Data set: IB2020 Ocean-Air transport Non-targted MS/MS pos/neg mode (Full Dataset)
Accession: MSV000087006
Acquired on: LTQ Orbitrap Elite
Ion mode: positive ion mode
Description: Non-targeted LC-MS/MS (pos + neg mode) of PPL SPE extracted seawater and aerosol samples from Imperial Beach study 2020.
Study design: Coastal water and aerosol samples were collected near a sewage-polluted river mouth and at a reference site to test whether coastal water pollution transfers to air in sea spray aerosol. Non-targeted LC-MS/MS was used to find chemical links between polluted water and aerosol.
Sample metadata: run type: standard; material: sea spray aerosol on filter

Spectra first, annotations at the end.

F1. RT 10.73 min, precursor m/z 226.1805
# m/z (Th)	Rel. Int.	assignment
81.069	137	C6H9+ (loss of C7H15NO2)
83.085	53	C6H11+ (loss of C7H13NO2)
93.069	67	C7H9+ (loss of C6H15NO2)
95.085	171	C7H11+ (loss of C6H13NO2)
97.064	36	C6H9O+ (loss of C7H15NO)
107.085	130	C8H11+ (loss of C5H13NO2)
109.101	36	C8H13+ (loss of C5H11NO2)
111.080	43	C7H11O+ (loss of C6H13NO)
121.101	73	C9H13+ (loss of C4H11NO2)
131.085	86	C10H11+ (loss of C3H13NO2)
135.117	28	C10H15+ (loss of C3H9NO2)
147.117	51	C11H15+ (loss of C2H9NO2)
149.132	81	C11H17+ (loss of C2H7NO2)
163.148	253	C12H19+ (loss of CH5NO2)
173.132	401	C13H17+ (loss of 2 H2O + NH3)
180.174	183	C12H22N+ (loss of CH2O2)
181.158	65	C12H21O+ (loss of CH3NO)
191.143	130	C13H19O+ (loss of H2O + NH3)
198.185	65	C12H24NO+ (loss of CO)
208.169	110	C13H22NO+ (loss of H2O)
209.153	225	C13H21O2+ (loss of NH3)
226.180	999	C13H24NO2+ (precursor)
F2. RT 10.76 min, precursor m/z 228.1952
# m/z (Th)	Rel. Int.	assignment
67.054	66	C5H7+ (loss of C8H19NO2)
81.069	163	C6H9+ (loss of C7H17NO2)
83.085	259	C6H11+ (loss of C7H15NO2)
95.085	545	C7H11+ (loss of C6H15NO2)
97.101	254	C7H13+ (loss of C6H13NO2)
100.112	66	C6H14N+ (loss of C7H12O2)
109.101	516	C8H13+ (loss of C5H13NO2)
111.080	121	C7H11O+ (loss of C6H15NO)
119.085	129	C9H11+ (loss of C4H15NO2)
123.116	91	C9H15+ (loss of C4H11NO2)
133.101	178	C10H13+ (loss of C3H13NO2)
135.116	76	C10H15+ (loss of C3H11NO2)
137.096	120
147.116	125	C11H15+ (loss of C2H11NO2)
149.132	100	C11H17+ (loss of C2H9NO2)
151.148	156	C11H19+ (loss of C2H7NO2)
175.148	999	C13H19+ (loss of 2 H2O + NH3)
193.158	508	C13H21O+ (loss of H2O + NH3)
210.167	78
210.184	595	C13H24NO+ (loss of H2O)
211.169	188	C13H23O2+ (loss of NH3)
228.195	395	C13H26NO2+ (precursor)
F3. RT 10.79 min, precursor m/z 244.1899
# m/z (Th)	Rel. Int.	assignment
69.069	44	C5H9+ (loss of C8H17NO3)
81.069	163	C6H9+ (loss of C7H17NO3)
83.085	232	C6H11+ (loss of C7H15NO3)
93.069	46	C7H9+ (loss of C6H17NO3)
95.085	131	C7H11+ (loss of C6H15NO3)
97.064	52	C6H9O+ (loss of C7H17NO2)
97.101	309	C7H13+ (loss of C6H13NO3)
107.085	124	C8H11+ (loss of C5H15NO3)
109.101	48	C8H13+ (loss of C5H13NO3)
111.080	91	C7H11O+ (loss of C6H15NO2)
111.116	84
121.101	192	C9H13+ (loss of C4H13NO3)
123.116	47	C9H15+ (loss of C4H11NO3)
125.095	61	C8H13O+ (loss of C5H13NO2)
135.116	33	C10H15+ (loss of C3H11NO3)
139.111	44	C9H15O+ (loss of C4H11NO2)
163.147	999	C12H19+ (loss of CH7NO3)
181.158	933	C12H21O+ (loss of CH5NO2)
198.184	122	C12H24NO+ (loss of CH2O2)
209.153	69	C13H21O2+ (loss of H2O + NH3)
227.163	47	C13H23O3+ (loss of NH3)
244.189	56	C13H26NO3+ (precursor)
F4. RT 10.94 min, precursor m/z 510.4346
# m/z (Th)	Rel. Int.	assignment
50.919	45
64.047	44
67.941	47
69.070	64	C5H9+
70.961	56
71.085	132	C5H11+
85.101	122	C6H13+
87.043	88	C4H7O2+
89.059	999
107.070	62	C4H11O3+
109.100	103	C8H13+
133.085	856
144.162	53
177.112	247
195.122	94	C8H19O5+
239.147	106	C10H23O6+
283.174	297	C12H27O7+
461.513	58
F5. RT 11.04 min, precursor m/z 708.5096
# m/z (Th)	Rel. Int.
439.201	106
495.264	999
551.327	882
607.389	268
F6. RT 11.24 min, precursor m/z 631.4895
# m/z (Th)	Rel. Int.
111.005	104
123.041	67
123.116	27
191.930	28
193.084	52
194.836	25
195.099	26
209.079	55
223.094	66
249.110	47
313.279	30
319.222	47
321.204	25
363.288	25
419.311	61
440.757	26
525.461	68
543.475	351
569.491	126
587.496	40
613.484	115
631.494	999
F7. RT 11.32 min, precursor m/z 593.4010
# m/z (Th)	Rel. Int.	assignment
281.171	23	C14H26NaO4+
313.236	18	C18H33O4+
335.218	26
336.220	5
369.150	7	C16H26NaO8+
481.276	109	C24H42NaO8+ (loss of C8H16)
482.278	25
593.400	999	C32H58NaO8+ (precursor)
F8. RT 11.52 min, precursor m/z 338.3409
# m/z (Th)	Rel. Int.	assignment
69.070	106
81.069	118	C6H9+
83.085	225	C6H11+
95.085	171	C7H11+
97.101	296	C7H13+
100.075	105	C5H10NO+
109.101	159	C8H13+
111.080	89	C7H11O+
111.116	198	C8H15+
114.091	192	C6H12NO+
121.101	123	C9H13+
123.116	116	C9H15+
125.132	97	C9H17+
128.107	142	C7H14NO+
135.116	201	C10H15+
142.122	122	C8H16NO+ (loss of C14H28)
149.132	200	C11H17+ (loss of C11H27NO)
156.138	89	C9H18NO+ (loss of C13H26)
163.148	119	C12H19+ (loss of C10H25NO)
303.304	441	C22H39+ (loss of H2O + NH3)
321.314	402	C22H41O+ (loss of NH3)
338.341	999	C22H44NO+ (precursor)
F9. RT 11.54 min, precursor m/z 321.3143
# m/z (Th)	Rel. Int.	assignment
57.070	49	C4H9+
69.070	94	C5H9+
71.086	40	C5H11+
81.070	86	C6H9+
83.085	168	C6H11+
95.085	204	C7H11+
97.101	281	C7H13+
107.086	40	C8H11+
109.100	147	C8H13+
111.080	82	C7H11O+
111.117	153	C8H15+
121.101	97	C9H13+
123.117	95	C9H15+ (loss of C13H26O)
135.117	148	C10H15+ (loss of C12H26O)
137.132	65	C10H17+ (loss of C12H24O)
149.132	91	C11H17+ (loss of C11H24O)
163.148	40	C12H19+ (loss of C10H22O)
199.048	43
233.152	40
263.162	64
303.303	246	C22H39+ (loss of H2O)
321.314	999	C22H41O+ (precursor)

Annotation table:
F1 (226.1805): The ion is C13H24NO2+. Estimated probability 1.00.
F2 (228.1952): The ion is C13H26NO2+. Class: Fatty Acyls.
F3 (244.1899): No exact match. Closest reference: Brassylic acid, O=C(O)CCCCCCCCCCCC(=O)O ([M+H]+ 245.1747), shifted by -0.9840 (+HN -O). Likely C13H25NO3, observed as [M+H]+. The scaffold is a hypothesis.
F4 (510.4346): Likely formula C27H56O7 ([M+NH4]+, ion C27H60NO7+). Class: Organooxygen compounds. Estimated probability 0.94.
Possible structures for C27H56O7 [M+NH4]+ (probability): CCCCCCCCCCCCCCCOCCOCCOCCOCCOCCOCCO 0.50 | other 0.50
F5 (708.5096): No confident match or formula.
F6 (631.4895): Not annotated.
F7 (593.4010): Likely formula C32H58O8 ([M+Na]+, ion C32H58NaO8+). Class: Fatty Acyls. Estimated probability 0.98.
F8 (338.3409): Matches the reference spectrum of FA 22:1 amide: C22H43NO, ion [M+H]+. Compound class: fatty acid amide.
F9 (321.3143): The ion is C22H41O+. Class: Fatty Acyls.
